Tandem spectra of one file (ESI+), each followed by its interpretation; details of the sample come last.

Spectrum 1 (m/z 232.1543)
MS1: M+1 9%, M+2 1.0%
85.028 999 C4H5O2+ (C7H17NO2 lost)
60.081 31
Result: The ion is C11H22NO4+. Class: Fatty Acyls. Estimated probability 1.00. Elutes at 4.1 min.

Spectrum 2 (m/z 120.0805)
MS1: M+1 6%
120.083 60
103.053 560 C8H7+ (NH3 lost)
102.044 34
91.054 269 C7H7+ (CH3N lost)
77.038 999 C6H5+ (C2H5N lost)
65.039 73 C5H5+ (C3H5N lost)
51.024 58
Result: The ion is C8H10N+. Estimated probability 1.00. Elutes at 4.1 min.

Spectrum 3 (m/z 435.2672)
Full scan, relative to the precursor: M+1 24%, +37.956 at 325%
362.018 39
218.140 999 C10H20NO4+
159.064 76 C7H11O4+
85.029 97 C4H5O2+
60.082 33
Result: The ion is C20H39N2O8+. Class: Fatty Acyls. Estimated probability 0.98. Elutes at 4.5 min.

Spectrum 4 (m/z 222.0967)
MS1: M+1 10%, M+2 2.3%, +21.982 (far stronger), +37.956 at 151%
144.066 320 C6H10NO3+ (C2H6O3 lost)
138.053 999
127.035 32
126.053 313 C6H8NO2+ (C2H8O4 lost)
109.027 120 C6H5O2+ (C2H11NO4 lost)
108.044 33
99.046 36
98.058 195
97.027 96 C5H5O2+ (C3H11NO4 lost)
96.044 496 C5H6NO+ (C3H10O5 lost)
84.044 418 C4H6NO+ (C4H10O5 lost)
81.033 75 C5H5O+ (C3H11NO5 lost)
80.045 35
69.033 119 C4H5O+ (C4H11NO5 lost)
61.028 36
60.044 45 C2H6NO+ (C6H10O5 lost)
56.051 32
43.017 72 C2H3O+ (C6H13NO5 lost)
Result: C8H16NO6+; most likely C8H15NO6 as [M+H]+. No structure assigned. Class: Organooxygen compounds. Estimated probability 1.00. Elutes at 4.1 min.
Possible structures for C8H15NO6 [M+H]+ (probability): N-acetylglucosamine, CC(=O)NC1C(O)OC(CO)C(O)C1O, p=0.38 | N-Acetyl-D-Mannosamine, CC(=O)NC(C=O)C(O)C(O)C(O)CO, p=0.11 | CC(=O)NC(C(=O)C(O)CO)C(O)CO, p=0.04 | something else, p=0.47

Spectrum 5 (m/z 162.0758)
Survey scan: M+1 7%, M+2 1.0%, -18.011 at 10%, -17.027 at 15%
116.069 37
84.043 999 C4H6NO+ (C2H6O3 lost)
56.049 534 C3H6N+ (C3H6O4 lost)
41.039 79 C3H5+ (C3H7NO4 lost)
Result: C6H12NO4+; most likely C6H11NO4 as [M+H]+. No structure assigned. Class: Carboxylic acids and derivatives. Estimated probability 0.99. Elutes at 4.6 min.
Possible structures for C6H11NO4 [M+H]+ (probability): Glutamic acid gamma methyl ester, COC(=O)CCC(N)C(=O)O, p=0.43 | methyl glutamate, COC(=O)C(N)CCC(=O)O, p=0.06 | something else, p=0.51

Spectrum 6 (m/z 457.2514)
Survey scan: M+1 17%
240.115 438
218.142 80
181.050 999 C9H9O4+
166.085 53 C9H12NO2+
Result: The ion is C20H38N2NaO8+. Another ion of the same compound would help confirm this. Estimated probability 0.96. Elutes at 4.5 min.

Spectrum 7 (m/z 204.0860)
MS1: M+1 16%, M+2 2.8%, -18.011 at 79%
144.066 218 C6H10NO3+ (C2H4O2 lost)
138.053 999
126.051 182
109.034 130
99.044 82 C5H7O2+ (C3H7NO3 lost)
98.057 349
97.024 148
96.044 856 C5H6NO+ (C3H8O4 lost)
84.045 302 C4H6NO+ (C4H8O4 lost)
83.014 52
81.031 222
80.054 52
70.061 39
69.032 151 C4H5O+ (C4H9NO4 lost)
68.050 120 C4H6N+ (C4H8O5 lost)
61.029 39
60.042 52
56.050 65 C3H6N+ (C5H8O5 lost)
55.050 39
55.019 39
53.040 39
43.016 158 C2H3O+ (C6H11NO4 lost)
Result: The ion is C8H14NO5+. Another ion of the same compound would help confirm this. Estimated probability 0.98. Elutes at 4.5 min.

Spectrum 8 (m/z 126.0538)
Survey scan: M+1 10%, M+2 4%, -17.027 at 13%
96.045 999 C5H6NO+ (CH2O lost)
81.038 500
56.047 500
43.017 500 C2H3O+ (C4H5NO lost)
41.039 500 C3H5+ (C3H3NO2 lost)
41.035 500
Result: The ion is C6H8NO2+. May be an in-source fragment. Estimated probability 0.98. Elutes at 4.1 min.

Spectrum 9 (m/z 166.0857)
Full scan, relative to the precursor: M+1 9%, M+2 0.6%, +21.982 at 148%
120.080 999 C8H10N+ phenylalanine immonium
103.053 673 C8H7+ (CH5NO2 lost)
93.069 80 C7H9+ from *Cc1ccccc1
91.052 47
79.054 50 C6H7+ from *c1ccccc1
77.038 120 C6H5+ phenyl
Result: Neutral formula C9H11NO2 ([M+H]+); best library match Phenylalanine, SMILES NC(Cc1ccccc1)C(=O)O. No standard was run, so an isomer is possible. Belongs to Carboxylic acids and derivatives. Elutes at 4.2 min.

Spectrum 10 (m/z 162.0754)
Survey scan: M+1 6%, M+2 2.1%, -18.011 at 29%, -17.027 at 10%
116.069 35
84.043 999 C4H6NO+ (C2H6O3 lost)
56.049 371 C3H6N+ (C3H6O4 lost)
41.039 175 C3H5+ (C3H7NO4 lost)
Result: C6H12NO4+; most likely C6H11NO4 as [M+H]+. No structure assigned. Class: Carboxylic acids and derivatives. Estimated probability 0.99. Elutes at 4.6 min.
Possible structures for C6H11NO4 [M+H]+ (probability): Glutamic acid gamma methyl ester, COC(=O)CCC(N)C(=O)O, p=0.43 | methyl glutamate, COC(=O)C(N)CCC(=O)O, p=0.06 | something else, p=0.51

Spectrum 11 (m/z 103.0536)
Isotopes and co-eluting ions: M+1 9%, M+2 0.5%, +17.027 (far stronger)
103.056 73
77.038 999 C6H5+ (C2H2 lost)
51.022 325 C4H3+ (C4H4 lost)
50.014 111
Result: The ion is C8H7+. Estimated probability 0.91. Elutes at 4.2 min.

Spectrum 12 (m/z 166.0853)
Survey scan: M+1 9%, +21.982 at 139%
120.080 999 C8H10N+ phenylalanine immonium
103.053 608 C8H7+ (CH5NO2 lost)
93.068 75
91.055 47 C7H7+ benzyl/tropylium
79.053 45 C6H7+ from *c1ccccc1
77.038 114 C6H5+ phenyl
Result: [M+H]+ of Phenylalanine (C9H11NO2); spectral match. NC(Cc1ccccc1)C(=O)O. Belongs to Organic acids and derivatives > Carboxylic acids and derivatives. Elutes at 4.2 min.

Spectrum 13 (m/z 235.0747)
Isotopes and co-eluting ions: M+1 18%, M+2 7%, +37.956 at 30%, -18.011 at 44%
132.050 71
116.017 71 C4H6NOS+ (C4H9NO3 lost)
115.021 48 C5H7OS+ (C3H8N2O3 lost)
114.037 999 C5H8NS+ (C3H7NO4 lost)
88.019 198
87.028 71
86.012 48
81.057 155
80.052 48
74.060 48 C3H8NO+ (C5H7NO3S lost)
74.003 71
58.995 48 C2H3S+ (C6H12N2O4 lost)
Result: C8H15N2O4S+; most likely C8H14N2O4S as [M+H]+. No structure assigned. Class: Carboxylic acids and derivatives. Estimated probability 0.94. Elutes at 4.3 min.

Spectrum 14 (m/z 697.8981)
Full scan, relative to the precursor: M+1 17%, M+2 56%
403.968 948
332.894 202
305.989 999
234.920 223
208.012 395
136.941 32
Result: Unassigned. Elutes at 4.4 min.

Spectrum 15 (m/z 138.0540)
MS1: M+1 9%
96.044 999 C5H6NO+ (C2H2O lost)
95.073 132
95.065 66
94.064 66 C6H8N+ (CO2 lost)
93.054 132
82.059 66
78.032 66
69.032 263 C4H5O+ (C3H3NO lost)
68.043 66
67.039 132
55.054 66 C4H7+ (C3HNO2 lost)
55.016 66 C3H3O+ (C4H5NO lost)
43.019 132
42.034 132 C2H4N+ (C5H4O2 lost)
41.038 197 C3H5+ (C4H3NO2 lost)
Result: The ion is C7H8NO2+. Estimated probability 1.00. Elutes at 4.5 min.

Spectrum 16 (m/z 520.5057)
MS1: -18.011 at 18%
462.125 110
462.100 221
418.098 110
355.137 110
282.268 110
264.295 329
264.269 999 C18H34N+
264.247 221
256.267 110
252.270 221 C17H34N+
252.254 221
249.064 552
236.056 221
192.027 110
133.088 110
Result: Lipid: Cer 18:1;O2/16:0 (C34H67NO3, [M+H-H2O]+). Elutes at 4.2 min.

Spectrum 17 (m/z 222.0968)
144.066 328 C6H10NO3+ (C2H6O3 lost)
138.053 999
126.055 375 C6H8NO2+ (C2H8O4 lost)
116.070 55 C5H10NO2+ (C3H6O4 lost)
109.026 76
99.043 55 C5H7O2+ (C3H9NO4 lost)
98.973 158
98.061 237 C5H8NO+ (C3H8O5 lost)
97.031 174
96.047 518
84.044 366 C4H6NO+ (C4H10O5 lost)
81.033 130 C5H5O+ (C3H11NO5 lost)
80.048 82 C5H6N+ (C3H10O6 lost)
72.043 44
70.063 55
69.034 76 C4H5O+ (C4H11NO5 lost)
68.049 44 C4H6N+ (C4H10O6 lost)
60.044 33
56.047 33
55.054 33
53.039 44 C4H5+ (C4H11NO6 lost)
43.016 55
Result: C8H16NO6+; most likely C8H15NO6 as [M+H]+. No structure assigned. Class: Organooxygen compounds. Estimated probability 0.98. Elutes at 4.5 min.
Possible structures for C8H15NO6 [M+H]+ (probability): N-acetylglucosamine, CC(=O)NC1C(O)OC(CO)C(O)C1O, p=0.37 | N-Acetyl-D-Mannosamine, CC(=O)NC(C=O)C(O)C(O)C(O)CO, p=0.11 | CC(=O)NC(C(=O)C(O)CO)C(O)CO, p=0.04 | something else, p=0.48

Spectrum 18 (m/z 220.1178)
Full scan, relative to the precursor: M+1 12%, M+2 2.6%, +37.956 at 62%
202.110 201
184.105 201
142.082 201
124.076 593 C7H10NO+ (C2H8O4 lost)
98.025 879 C4H4NO2+ (C5H14O3 lost)
96.088 268
96.077 134
95.049 268 C6H7O+ (C3H11NO4 lost)
90.055 798 C3H8NO2+ (C6H10O3 lost)
85.064 382 C5H9O+ (C4H9NO4 lost)
83.054 134
81.063 134
74.030 134
73.026 134
72.042 999
70.024 355
69.071 201 C5H9+ (C4H9NO5 lost)
67.052 599
59.051 390
57.068 384 C4H9+ (C5H9NO5 lost)
55.018 134 C3H3O+ (C6H15NO4 lost)
43.018 354 C2H3O+ (C7H15NO4 lost)
Result: [M+H]+, C9H17NO5, C(C)(C)(CO)C(O)C(=O)NCCC(=O)O, pantothenic acid [level 2] A positional isomer or stereoisomer could give the same spectrum. Class: Organic oxygen compounds / Organooxygen compounds. Elutes at 4.4 min.

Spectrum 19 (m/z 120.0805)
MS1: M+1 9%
120.080 45 C8H10N+ precursor
103.053 486 C8H7+ (NH3 lost)
102.046 49
91.054 246 C7H7+ (CH3N lost)
77.039 999 C6H5+ (C2H5N lost)
65.038 47 C5H5+ (C3H5N lost)
51.022 74 C4H3+ (C4H7N lost)
Result: The ion is C8H10N+. May be an in-source fragment. Estimated probability 0.92. Elutes at 4.2 min.

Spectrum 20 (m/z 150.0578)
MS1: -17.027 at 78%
87.025 67 C4H7S+ (CH5NO2 lost)
74.025 59
61.010 999 C2H5S+ (C3H7NO2 lost)
56.050 783 C3H6N+ (C2H6O2S lost)
44.979 32 CHS+ (C4H11NO2 lost)
Result: Methionine, C5H11NO2S, [M+H]+, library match (level 2). SMILES CSCCC(N)C(=O)O. Belongs to Carboxylic acids and derivatives. Elutes at 4.5 min.

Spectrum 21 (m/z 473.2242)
256.096 573
197.020 999
182.061 87 C12H8NO+
156.039 58
Result: The ion is C20H38KN2O8+. Another ion of the same compound would help confirm this. Estimated probability 0.95. Elutes at 4.5 min.

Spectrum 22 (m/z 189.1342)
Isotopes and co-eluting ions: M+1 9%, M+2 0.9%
70.064 999 C4H8N+ (C3H9N3O2 lost)
60.057 135
Result: C7H17N4O2+; most likely C7H16N4O2 as [M+H]+. No structure assigned. Class: Carboxylic acids and derivatives. Estimated probability 1.00. Elutes at 4.3 min.
Possible structures for C7H16N4O2 [M+H]+ (probability): Arginine methyl ester, COC(=O)C(N)CCCN=C(N)N, p=0.14 | something else, p=0.86

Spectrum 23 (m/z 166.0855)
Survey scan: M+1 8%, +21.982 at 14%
120.079 999
103.053 594 C8H7+ (CH5NO2 lost)
93.071 66 C7H9+ from *Cc1ccccc1
91.052 43
79.053 48 C6H7+ from *c1ccccc1
77.038 102 C6H5+ phenyl
Result: [M+H]+ of Phenylalanine (C9H11NO2); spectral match. NC(Cc1ccccc1)C(=O)O Stereochemistry is not determined. (Organic acids and derivatives / Carboxylic acids and derivatives). Elutes at 4.1 min.

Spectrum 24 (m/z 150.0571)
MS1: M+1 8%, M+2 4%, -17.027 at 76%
87.027 50 C4H7S+ (CH5NO2 lost)
84.043 32 C4H6NO+ (CH6OS lost)
74.024 94 C2H4NO2+ (C3H8S lost)
61.010 999 C2H5S+ (C3H7NO2 lost)
56.048 699
44.979 57 CHS+ (C4H11NO2 lost)
Result: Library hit: Methionine; C5H11NO2S; [M+H]+; CSCCC(N)C(=O)O. No standard was run, so an isomer is possible. Belongs to Organic acids and derivatives > Carboxylic acids and derivatives. Elutes at 4.5 min.

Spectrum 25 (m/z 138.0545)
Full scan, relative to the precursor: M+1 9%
96.045 999 C5H6NO+ (C2H2O lost)
93.056 201
82.068 201
69.038 401
69.031 401
68.048 401 C4H6N+ (C3H2O2 lost)
43.021 201
42.034 401 C2H4N+ (C5H4O2 lost)
41.036 201
Result: The ion is C7H8NO2+. Estimated probability 1.00. Elutes at 4.5 min.

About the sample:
Source: Homo sapiens
MS platform: ABI Sciex 6600 TripleTOF
Run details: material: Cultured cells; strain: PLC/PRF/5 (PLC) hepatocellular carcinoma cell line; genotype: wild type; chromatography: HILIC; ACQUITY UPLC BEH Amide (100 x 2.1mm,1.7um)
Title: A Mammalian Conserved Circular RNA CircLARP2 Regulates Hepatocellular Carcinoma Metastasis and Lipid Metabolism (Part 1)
